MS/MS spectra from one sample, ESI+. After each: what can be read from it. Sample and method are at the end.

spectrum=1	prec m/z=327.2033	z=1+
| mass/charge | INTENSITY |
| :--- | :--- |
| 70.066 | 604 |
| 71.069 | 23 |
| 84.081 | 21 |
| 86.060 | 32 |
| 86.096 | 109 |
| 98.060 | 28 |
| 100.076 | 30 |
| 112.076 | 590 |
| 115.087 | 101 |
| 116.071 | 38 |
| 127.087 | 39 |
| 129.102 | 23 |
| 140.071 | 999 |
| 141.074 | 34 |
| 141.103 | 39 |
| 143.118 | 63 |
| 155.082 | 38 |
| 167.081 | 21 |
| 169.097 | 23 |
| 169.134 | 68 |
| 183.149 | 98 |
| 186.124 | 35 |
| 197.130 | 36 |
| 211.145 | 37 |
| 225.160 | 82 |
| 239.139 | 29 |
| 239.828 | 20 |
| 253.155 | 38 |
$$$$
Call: Likely formula C15H26N4O4 ([M+H]+, ion C15H27N4O4+). Class: Polypeptides. Retention time: 2.1 min.
Peaks:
- 70.066 = C4H8N+
- 86.096 = C5H12N+
- 112.076 = C6H10NO+
- 115.087 = C5H11N2O+
- 140.071 = C7H10NO2+ (loss of C8H17N3O2)
- 143.118 = C7H15N2O+ (loss of C8H12N2O3)
- 169.134 = C9H17N2O+ (loss of C6H10N2O3)
- 183.149 = C10H19N2O+ (loss of C5H8N2O3)
- 225.160 = C12H21N2O2+ (loss of C3H6N2O2)

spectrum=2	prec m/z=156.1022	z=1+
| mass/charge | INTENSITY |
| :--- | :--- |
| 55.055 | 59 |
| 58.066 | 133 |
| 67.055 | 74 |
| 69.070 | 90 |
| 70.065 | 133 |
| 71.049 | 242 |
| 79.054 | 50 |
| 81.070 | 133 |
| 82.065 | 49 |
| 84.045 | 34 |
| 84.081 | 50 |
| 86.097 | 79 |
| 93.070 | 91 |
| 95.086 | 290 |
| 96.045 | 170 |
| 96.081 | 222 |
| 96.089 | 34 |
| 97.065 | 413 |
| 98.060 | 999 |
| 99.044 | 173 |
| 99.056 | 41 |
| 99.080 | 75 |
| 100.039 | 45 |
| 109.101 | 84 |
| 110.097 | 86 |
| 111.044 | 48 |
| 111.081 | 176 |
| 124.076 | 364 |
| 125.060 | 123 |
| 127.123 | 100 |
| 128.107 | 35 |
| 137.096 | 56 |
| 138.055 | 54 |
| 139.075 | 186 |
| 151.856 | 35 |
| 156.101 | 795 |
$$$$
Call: Ion formula C8H14NO2+; adduct and structure open. Retention time: 2.1 min.
Peaks:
- 55.055 = C4H7+ (loss of C4H7NO2)
- 58.066 = C3H8N+ (loss of C5H6O2)
- 67.055 = C5H7+ (loss of C3H7NO2)
- 69.070 = C5H9+ (loss of C3H5NO2)
- 70.065 = C4H8N+ (loss of C4H6O2)
- 71.049 = C4H7O+ (loss of C4H7NO)
- 79.054 = C6H7+ (loss of C2H7NO2)
- 81.070 = C6H9+ (loss of C2H5NO2)
- 82.065 = C5H8N+ (loss of C3H6O2)
- 84.081 = C5H10N+ (loss of C3H4O2)
- 86.097 = C5H12N+ (loss of C3H2O2)
- 93.070 = C7H9+ (loss of CH5NO2)
- 95.086 = C7H11+ (loss of CH3NO2)
- 96.045 = C5H6NO+ (loss of C3H8O)
- 96.081 = C6H10N+ (loss of C2H4O2)
- 97.065 = C6H9O+ (loss of C2H5NO)
- 98.060 = C5H8NO+ (loss of C3H6O)
- 99.044 = C5H7O2+ (loss of C3H7N)
- 99.080 = C6H11O+ (loss of C2H3NO)
- 100.039 = C4H6NO2+ (loss of C4H8)
- 110.097 = C7H12N+ (loss of CH2O2)
- 111.044 = C6H7O2+ (loss of C2H7N)
- 111.081 = C7H11O+ (loss of CH3NO)
- 124.076 = C7H10NO+ (loss of CH4O)
- 125.060 = C7H9O2+ (loss of CH5N)
- 139.075 = C8H11O2+ (loss of NH3)
- 156.101 = C8H14NO2+ (precursor)

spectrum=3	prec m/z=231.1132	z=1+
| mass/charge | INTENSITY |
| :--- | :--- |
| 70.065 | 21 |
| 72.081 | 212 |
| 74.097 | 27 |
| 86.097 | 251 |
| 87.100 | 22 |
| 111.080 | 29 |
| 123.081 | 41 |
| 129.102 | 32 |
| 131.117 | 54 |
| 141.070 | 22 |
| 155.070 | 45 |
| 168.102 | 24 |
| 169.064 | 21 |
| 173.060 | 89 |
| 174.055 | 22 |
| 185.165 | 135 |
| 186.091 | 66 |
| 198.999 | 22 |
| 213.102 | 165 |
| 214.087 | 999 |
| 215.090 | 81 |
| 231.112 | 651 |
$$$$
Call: Ion formula C13H15N2O2+; adduct and structure open. Retention time: 2.1 min.
Peaks:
- 72.081 = C4H10N+ (loss of C9H5NO2)
- 123.081 = C8H11O+ (loss of C5H4N2O)
- 173.060 = C11H9O2+ (loss of C2H6N2)
- 186.091 = C12H12NO+ (loss of CH3NO)
- 213.102 = C13H13N2O+ (loss of H2O)
- 214.087 = C13H12NO2+ (loss of NH3)
- 231.112 = C13H15N2O2+ (precursor)

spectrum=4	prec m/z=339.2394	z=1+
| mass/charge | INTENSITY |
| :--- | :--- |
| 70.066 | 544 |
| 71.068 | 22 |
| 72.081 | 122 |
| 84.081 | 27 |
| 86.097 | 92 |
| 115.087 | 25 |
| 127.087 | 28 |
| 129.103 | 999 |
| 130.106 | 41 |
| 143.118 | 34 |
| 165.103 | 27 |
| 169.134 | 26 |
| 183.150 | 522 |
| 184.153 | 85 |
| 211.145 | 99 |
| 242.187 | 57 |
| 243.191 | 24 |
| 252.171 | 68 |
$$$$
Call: Likely formula C17H30N4O3 ([M+H]+, ion C17H31N4O3+). Class: Carboxylic acids and derivatives. Retention time: 2.2 min.
Peaks:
- 70.066 = C4H8N+
- 72.081 = C4H10N+
- 86.097 = C5H12N+
- 129.103 = C6H13N2O+
- 183.150 = C10H19N2O+ (loss of C7H12N2O2)
- 211.145 = C11H19N2O2+ (loss of C6H12N2O)
- 242.187 = C12H24N3O2+ (loss of C5H7NO)
- 252.171 = C13H22N3O2+ (loss of C4H9NO)

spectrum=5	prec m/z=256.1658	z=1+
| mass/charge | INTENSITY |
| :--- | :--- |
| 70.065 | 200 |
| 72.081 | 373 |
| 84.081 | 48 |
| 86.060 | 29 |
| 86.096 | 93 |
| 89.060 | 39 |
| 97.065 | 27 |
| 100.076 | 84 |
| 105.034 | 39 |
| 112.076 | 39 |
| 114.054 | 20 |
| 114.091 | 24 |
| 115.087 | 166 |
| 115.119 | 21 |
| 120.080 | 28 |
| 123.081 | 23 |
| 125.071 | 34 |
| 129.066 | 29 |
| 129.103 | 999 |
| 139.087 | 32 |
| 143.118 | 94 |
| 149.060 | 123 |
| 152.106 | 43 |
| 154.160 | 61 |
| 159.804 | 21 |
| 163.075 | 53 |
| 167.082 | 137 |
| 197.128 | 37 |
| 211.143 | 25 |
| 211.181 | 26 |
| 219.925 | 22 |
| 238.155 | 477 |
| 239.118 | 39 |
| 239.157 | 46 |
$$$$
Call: Likely formula C12H21N3O3 ([M+H]+, ion C12H22N3O3+). Retention time: 2.1 min.
Peaks:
- 70.065 = C4H8N+ (loss of C8H14N2O3)
- 72.081 = C4H10N+ (loss of C8H12N2O3)
- 84.081 = C5H10N+ (loss of C7H12N2O3)
- 86.096 = C5H12N+ (loss of C7H10N2O3)
- 100.076 = C5H10NO+ (loss of C7H12N2O2)
- 115.087 = C5H11N2O+ (loss of C7H11NO2)
- 129.103 = C6H13N2O+ (loss of C6H9NO2)
- 143.118 = C7H15N2O+ (loss of C5H7NO2)
- 149.060 = C9H9O2+ (loss of C3H13N3O)
- 152.106 = C9H14NO+ (loss of C3H8N2O2)
- 154.160 = C10H20N+ (loss of C2H2N2O3)
- 163.075 = C10H11O2+ (loss of C2H11N3O)
- 167.082 = C8H11N2O2+ (loss of C4H11NO)
- 238.155 = C12H20N3O2+ (loss of H2O)

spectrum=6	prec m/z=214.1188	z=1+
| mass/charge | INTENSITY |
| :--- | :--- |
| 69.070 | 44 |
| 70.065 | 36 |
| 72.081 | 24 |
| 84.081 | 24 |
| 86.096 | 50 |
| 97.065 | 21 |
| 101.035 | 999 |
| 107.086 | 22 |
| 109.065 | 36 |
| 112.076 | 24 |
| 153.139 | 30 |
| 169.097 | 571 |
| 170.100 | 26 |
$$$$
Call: Likely formula C9H15N3O3 ([M+H]+, ion C9H16N3O3+). Class: Carboxylic acids and derivatives. Retention time: 2.2 min.
Peaks:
- 69.070 = C5H9+ (loss of C4H7N3O3)
- 86.096 = C5H12N+ (loss of C4H4N2O3)
- 101.035 = C3H5N2O2+ (loss of C6H11NO)
- 169.097 = C8H13N2O2+ (loss of CH3NO)

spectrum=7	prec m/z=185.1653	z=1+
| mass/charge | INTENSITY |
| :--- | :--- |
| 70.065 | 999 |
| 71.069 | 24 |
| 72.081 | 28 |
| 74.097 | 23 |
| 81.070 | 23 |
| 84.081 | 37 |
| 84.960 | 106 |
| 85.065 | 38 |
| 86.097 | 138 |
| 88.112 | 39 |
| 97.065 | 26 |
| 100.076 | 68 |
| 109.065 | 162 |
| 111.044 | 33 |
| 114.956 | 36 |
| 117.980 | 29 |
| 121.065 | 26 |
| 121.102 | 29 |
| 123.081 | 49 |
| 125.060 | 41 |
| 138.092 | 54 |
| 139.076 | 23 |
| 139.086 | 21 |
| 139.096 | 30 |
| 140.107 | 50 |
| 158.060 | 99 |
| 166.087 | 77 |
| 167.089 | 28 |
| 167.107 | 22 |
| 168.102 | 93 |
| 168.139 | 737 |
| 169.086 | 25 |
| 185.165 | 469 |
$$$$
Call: Ion formula C10H21N2O+; adduct and structure open. Retention time: 2.1 min.
Peaks:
- 70.065 = C4H8N+ (loss of C6H13NO)
- 86.097 = C5H12N+ (loss of C5H9NO)
- 100.076 = C5H10NO+ (loss of C5H11N)
- 140.107 = C8H14NO+ (loss of C2H7N)
- 168.139 = C10H18NO+ (loss of NH3)
- 185.165 = C10H21N2O+ (precursor)

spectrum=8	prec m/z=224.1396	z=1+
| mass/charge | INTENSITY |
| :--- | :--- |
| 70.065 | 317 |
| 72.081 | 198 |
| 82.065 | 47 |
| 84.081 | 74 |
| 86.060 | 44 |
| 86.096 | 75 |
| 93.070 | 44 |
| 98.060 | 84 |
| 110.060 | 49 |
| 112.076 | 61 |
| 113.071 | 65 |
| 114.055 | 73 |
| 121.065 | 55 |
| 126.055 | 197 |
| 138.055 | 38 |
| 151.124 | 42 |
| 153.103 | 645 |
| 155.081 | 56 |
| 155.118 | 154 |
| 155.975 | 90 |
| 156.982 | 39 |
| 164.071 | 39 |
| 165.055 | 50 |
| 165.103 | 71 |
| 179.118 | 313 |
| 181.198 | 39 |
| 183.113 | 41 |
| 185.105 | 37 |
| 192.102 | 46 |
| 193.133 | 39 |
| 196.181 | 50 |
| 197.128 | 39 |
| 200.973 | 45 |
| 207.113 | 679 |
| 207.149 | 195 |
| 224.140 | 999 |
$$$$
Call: Likely formula C11H17N3O2 ([M+H]+, ion C11H18N3O2+). Retention time: 2.1 min.
Peaks:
- 70.065 = C4H8N+ (loss of C7H10N2O2)
- 72.081 = C4H10N+ (loss of C7H8N2O2)
- 82.065 = C5H8N+ (loss of C6H10N2O2)
- 84.081 = C5H10N+ (loss of C6H8N2O2)
- 86.060 = C4H8NO+ (loss of C7H10N2O)
- 86.096 = C5H12N+ (loss of C6H6N2O2)
- 93.070 = C7H9+ (loss of C4H9N3O2)
- 98.060 = C5H8NO+ (loss of C6H10N2O)
- 110.060 = C6H8NO+ (loss of C5H10N2O)
- 112.076 = C6H10NO+ (loss of C5H8N2O)
- 113.071 = C5H9N2O+ (loss of C6H9NO)
- 114.055 = C5H8NO2+ (loss of C6H10N2)
- 121.065 = C8H9O+ (loss of C3H9N3O)
- 126.055 = C6H8NO2+ (loss of C5H10N2)
- 138.055 = C7H8NO2+ (loss of C4H10N2)
- 151.124 = C9H15N2+ (loss of C2H3NO2)
- 153.103 = C8H13N2O+ (loss of C3H5NO)
- 155.081 = C7H11N2O2+ (loss of C4H7N)
- 155.118 = C8H15N2O+ (loss of C3H3NO)
- 164.071 = C9H10NO2+ (loss of C2H8N2)
- 165.103 = C9H13N2O+ (loss of C2H5NO)
- 179.118 = C10H15N2O+ (loss of CH3NO)
- 183.113 = C9H15N2O2+ (loss of C2H3N)
- 197.128 = C10H17N2O2+ (loss of HCN)
- 207.113 = C11H15N2O2+ (loss of NH3)
- 224.140 = C11H18N3O2+ (precursor)

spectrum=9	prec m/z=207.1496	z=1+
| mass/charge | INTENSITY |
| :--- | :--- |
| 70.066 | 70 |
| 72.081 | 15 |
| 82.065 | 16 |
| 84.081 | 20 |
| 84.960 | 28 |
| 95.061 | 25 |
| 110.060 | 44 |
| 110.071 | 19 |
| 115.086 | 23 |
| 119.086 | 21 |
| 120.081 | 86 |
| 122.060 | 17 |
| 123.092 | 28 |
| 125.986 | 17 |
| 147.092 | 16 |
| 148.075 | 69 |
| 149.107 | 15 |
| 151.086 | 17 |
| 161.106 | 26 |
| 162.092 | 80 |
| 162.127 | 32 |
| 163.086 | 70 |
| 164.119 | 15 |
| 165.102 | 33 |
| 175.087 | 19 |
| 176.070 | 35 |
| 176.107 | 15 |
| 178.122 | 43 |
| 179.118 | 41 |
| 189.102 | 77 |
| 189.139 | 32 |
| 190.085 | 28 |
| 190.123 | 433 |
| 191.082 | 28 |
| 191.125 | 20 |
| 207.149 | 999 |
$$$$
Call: Ion formula C12H19N2O+; adduct and structure open. Retention time: 2.2 min.
Peaks:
- 70.066 = C4H8N+ (loss of C8H11NO)
- 84.081 = C5H10N+ (loss of C7H9NO)
- 95.061 = C5H7N2+ (loss of C7H12O)
- 110.060 = C6H8NO+ (loss of C6H11N)
- 115.086 = C5H11N2O+ (loss of C7H8)
- 119.086 = C9H11+ (loss of C3H8N2O)
- 120.081 = C8H10N+ (loss of C4H9NO)
- 123.092 = C7H11N2+ (loss of C5H8O)
- 148.075 = C9H10NO+ (loss of C3H9N)
- 162.092 = C10H12NO+ (loss of C2H7N)
- 162.127 = C11H16N+ (loss of CH3NO)
- 163.086 = C9H11N2O+ (loss of C3H8)
- 165.102 = C9H13N2O+ (loss of C3H6)
- 178.122 = C11H16NO+ (loss of CH3N)
- 179.118 = C10H15N2O+ (loss of C2H4)
- 189.139 = C12H17N2+ (loss of H2O)
- 190.123 = C12H16NO+ (loss of NH3)
- 207.149 = C12H19N2O+ (precursor)

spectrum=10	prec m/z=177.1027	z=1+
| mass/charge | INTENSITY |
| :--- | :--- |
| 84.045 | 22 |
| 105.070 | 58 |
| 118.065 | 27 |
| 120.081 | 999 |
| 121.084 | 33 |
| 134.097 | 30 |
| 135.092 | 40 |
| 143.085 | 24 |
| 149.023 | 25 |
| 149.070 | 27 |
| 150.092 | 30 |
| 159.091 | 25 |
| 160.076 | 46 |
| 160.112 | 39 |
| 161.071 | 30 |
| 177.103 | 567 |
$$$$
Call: Ion formula C10H13N2O+; adduct and structure open. Retention time: 2.1 min.
Peaks:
- 105.070 = C8H9+ (loss of C2H4N2O)
- 120.081 = C8H10N+ (loss of C2H3NO)
- 160.076 = C10H10NO+ (loss of NH3)
- 177.103 = C10H13N2O+ (precursor)

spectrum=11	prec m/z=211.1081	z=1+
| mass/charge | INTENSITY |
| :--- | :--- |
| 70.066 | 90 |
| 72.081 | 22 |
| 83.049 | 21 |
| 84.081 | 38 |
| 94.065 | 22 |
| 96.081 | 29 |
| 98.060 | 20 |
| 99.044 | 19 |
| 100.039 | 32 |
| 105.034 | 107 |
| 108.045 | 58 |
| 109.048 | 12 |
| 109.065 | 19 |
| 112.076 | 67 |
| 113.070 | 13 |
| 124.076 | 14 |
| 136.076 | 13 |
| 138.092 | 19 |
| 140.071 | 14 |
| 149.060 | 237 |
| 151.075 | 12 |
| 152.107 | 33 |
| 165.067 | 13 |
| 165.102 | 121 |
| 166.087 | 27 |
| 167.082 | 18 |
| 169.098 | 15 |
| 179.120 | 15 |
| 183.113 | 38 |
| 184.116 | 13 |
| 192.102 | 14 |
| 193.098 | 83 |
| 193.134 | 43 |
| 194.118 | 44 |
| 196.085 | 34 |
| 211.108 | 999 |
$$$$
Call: Likely formula C10H14N2O3 ([M+H]+, ion C10H15N2O3+). Retention time: 2.2 min.
Peaks:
- 70.066 = C4H8N+ (loss of C6H7NO3)
- 72.081 = C4H10N+ (loss of C6H5NO3)
- 83.049 = C5H7O+ (loss of C5H8N2O2)
- 84.081 = C5H10N+ (loss of C5H5NO3)
- 94.065 = C6H8N+ (loss of C4H7NO3)
- 96.081 = C6H10N+ (loss of C4H5NO3)
- 98.060 = C5H8NO+ (loss of C5H7NO2)
- 99.044 = C5H7O2+ (loss of C5H8N2O)
- 100.039 = C4H6NO2+ (loss of C6H9NO)
- 105.034 = C7H5O+ (loss of C3H10N2O2)
- 108.045 = C6H6NO+ (loss of C4H9NO2)
- 109.065 = C7H9O+ (loss of C3H6N2O2)
- 112.076 = C6H10NO+ (loss of C4H5NO2)
- 113.070 = C5H9N2O+ (loss of C5H6O2)
- 124.076 = C7H10NO+ (loss of C3H5NO2)
- 136.076 = C8H10NO+ (loss of C2H5NO2)
- 138.092 = C8H12NO+ (loss of C2H3NO2)
- 140.071 = C7H10NO2+ (loss of C3H5NO)
- 149.060 = C9H9O2+ (loss of CH6N2O)
- 151.075 = C9H11O2+ (loss of CH4N2O)
- 152.107 = C9H14NO+ (loss of CHNO2)
- 165.067 = C8H9N2O2+ (loss of C2H6O)
- 165.102 = C9H13N2O+ (loss of CH2O2)
- 166.087 = C9H12NO2+ (loss of CH3NO)
- 167.082 = C8H11N2O2+ (loss of C2H4O)
- 169.098 = C8H13N2O2+ (loss of C2H2O)
- 183.113 = C9H15N2O2+ (loss of CO)
- 193.098 = C10H13N2O2+ (loss of H2O)
- 196.085 = C9H12N2O3+•
- 211.108 = C10H15N2O3+ (precursor)

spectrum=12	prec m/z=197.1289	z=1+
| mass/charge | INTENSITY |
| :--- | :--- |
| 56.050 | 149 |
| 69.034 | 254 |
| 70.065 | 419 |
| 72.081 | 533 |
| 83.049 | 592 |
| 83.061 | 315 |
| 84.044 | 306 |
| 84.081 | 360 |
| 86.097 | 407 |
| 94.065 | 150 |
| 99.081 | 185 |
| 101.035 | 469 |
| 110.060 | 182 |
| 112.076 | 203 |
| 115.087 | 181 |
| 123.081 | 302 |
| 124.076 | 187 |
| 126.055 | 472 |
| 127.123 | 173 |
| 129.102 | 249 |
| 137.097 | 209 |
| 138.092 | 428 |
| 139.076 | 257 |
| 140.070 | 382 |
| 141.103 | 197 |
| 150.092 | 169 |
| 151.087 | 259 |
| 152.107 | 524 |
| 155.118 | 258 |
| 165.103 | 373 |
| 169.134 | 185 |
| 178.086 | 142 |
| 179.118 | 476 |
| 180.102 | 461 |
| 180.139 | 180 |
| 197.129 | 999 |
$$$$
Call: Best ion formula, uncertain: C10H17N2O2+. Retention time: 2.1 min.
Peaks:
- 56.050 = C3H6N+ (loss of C7H11NO2)
- 69.034 = C4H5O+ (loss of C6H12N2O)
- 70.065 = C4H8N+ (loss of C6H9NO2)
- 72.081 = C4H10N+ (loss of C6H7NO2)
- 83.049 = C5H7O+ (loss of C5H10N2O)
- 83.061 = C4H7N2+ (loss of C6H10O2)
- 84.044 = C4H6NO+ (loss of C6H11NO)
- 84.081 = C5H10N+ (loss of C5H7NO2)
- 86.097 = C5H12N+ (loss of C5H5NO2)
- 94.065 = C6H8N+ (loss of C4H9NO2)
- 99.081 = C6H11O+ (loss of C4H6N2O)
- 101.035 = C3H5N2O2+ (loss of C7H12)
- 110.060 = C6H8NO+ (loss of C4H9NO)
- 112.076 = C6H10NO+ (loss of C4H7NO)
- 115.087 = C5H11N2O+ (loss of C5H6O)
- 123.081 = C8H11O+ (loss of C2H6N2O)
- 124.076 = C7H10NO+ (loss of C3H7NO)
- 126.055 = C6H8NO2+ (loss of C4H9N)
- 127.123 = C7H15N2+ (loss of C3H2O2)
- 129.102 = C6H13N2O+ (loss of C4H4O)
- 137.097 = C9H13O+ (loss of CH4N2O)
- 138.092 = C8H12NO+ (loss of C2H5NO)
- 139.076 = C8H11O2+ (loss of C2H6N2)
- 140.070 = C7H10NO2+ (loss of C3H7N)
- 141.103 = C7H13N2O+ (loss of C3H4O)
- 150.092 = C9H12NO+ (loss of CH5NO)
- 151.087 = C8H11N2O+ (loss of C2H6O)
- 152.107 = C9H14NO+ (loss of CH3NO)
- 155.118 = C8H15N2O+ (loss of C2H2O)
- 165.103 = C9H13N2O+ (loss of CH4O)
- 169.134 = C9H17N2O+ (loss of CO)
- 179.118 = C10H15N2O+ (loss of H2O)
- 180.102 = C10H14NO2+ (loss of NH3)
- 197.129 = C10H17N2O2+ (precursor)

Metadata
Organism: Homo sapiens
Mass spectrometer: Q Exactive
Preparation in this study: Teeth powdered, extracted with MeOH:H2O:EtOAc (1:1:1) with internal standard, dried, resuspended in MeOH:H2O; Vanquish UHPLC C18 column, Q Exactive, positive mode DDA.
Material: tooth crown (enamel and dentin)
Treatment: hydrogen peroxide bleaching
Method: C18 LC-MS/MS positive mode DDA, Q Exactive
Title: phase 3 300 human teeth samples
Keywords: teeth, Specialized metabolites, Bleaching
